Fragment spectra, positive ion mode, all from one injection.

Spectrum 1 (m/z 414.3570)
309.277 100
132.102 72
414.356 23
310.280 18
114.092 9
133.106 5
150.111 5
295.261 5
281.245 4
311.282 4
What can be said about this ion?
Ion formula C24H48NO4+; adduct and structure open. Likely class: Fatty Acyls. (p = 1.00). Observed at 8.2 min.
Peak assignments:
  114.092: C6H12NO+
  132.102: C6H14NO2+
  150.111: C6H16NO3+
  295.261: C19H35O2+
  309.277: C20H37O2+
  414.356: C24H48NO4+ precursor

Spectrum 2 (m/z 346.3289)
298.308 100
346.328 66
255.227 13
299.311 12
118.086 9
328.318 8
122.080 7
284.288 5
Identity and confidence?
Ion formula C20H44NO3+; adduct and structure open. Likely class: Organonitrogen compounds. (p = 1.00). Observed at 8.0 min.
Possible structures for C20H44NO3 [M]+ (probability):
  18% CCCCCCCCCCCCCCCC[N+](O)(CCO)CCO (in silico)
  82% none of these
Peak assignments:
  118.086: C5H12NO2+
  122.080: C4H12NO3+
  298.308: C19H40NO+
  328.318: C20H42NO2+
  346.328: C20H44NO3+ precursor

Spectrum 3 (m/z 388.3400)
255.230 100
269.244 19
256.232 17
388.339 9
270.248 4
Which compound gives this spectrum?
Ion formula C22H46NO4+; adduct and structure open. Likely class: Fatty Acyls. (p = 0.91). Observed at 7.9 min.
Peak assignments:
  255.230: C16H31O2+
  269.244: C17H33O2+
  388.339: C22H46NO4+ precursor

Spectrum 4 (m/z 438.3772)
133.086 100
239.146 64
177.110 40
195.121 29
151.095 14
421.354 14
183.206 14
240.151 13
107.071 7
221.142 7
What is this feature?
Ion C23H52NO6+, likely [M+NH4]+ of C23H48O6; structure open. Likely class: Organooxygen compounds. (p = 0.96). Observed at 9.2 min.
Possible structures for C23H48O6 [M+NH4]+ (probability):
  21% 2-[2-[2-[2-(2-tridecoxyethoxy)ethoxy]ethoxy]ethoxy]ethanol, CCCCCCCCCCCCCOCCOCCOCCOCCOCCO
  79% none of these
Peak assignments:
  107.071: C4H11O3+
  151.095: C6H15O4+
  195.121: C8H19O5+
  421.354: C23H49O6+

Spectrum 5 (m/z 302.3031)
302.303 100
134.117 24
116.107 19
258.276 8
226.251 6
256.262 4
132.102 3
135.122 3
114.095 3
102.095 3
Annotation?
Ion C18H40NO2+, likely [M]+ of C18H40NO2; structure open. Likely class: Organonitrogen compounds. (p = 0.91). Observed at 6.7 min.
Possible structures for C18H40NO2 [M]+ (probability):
  42% dodecyl-ethyl-bis(2-hydroxyethyl)azanium, CCCCCCCCCCCC[N+](CC)(CCO)CCO
  6% dodecyl-(2-hydroxyethyl)-(3-hydroxypropyl)-methylazanium, CCCCCCCCCCCC[N+](C)(CCO)CCCO
  52% none of these
Peak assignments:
  116.107: C6H14NO+
  132.102: C6H14NO2+
  134.117: C6H16NO2+
  226.251: C15H32N+
  256.262: C16H34NO+
  258.276: C16H36NO+
  302.303: C18H40NO2+ precursor

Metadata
Species named by the depositors: Homo sapiens
Acquired on: maXis
Material: child mattress dust
Health: no asthma
Title: Mattress Dust
Tags: asthma
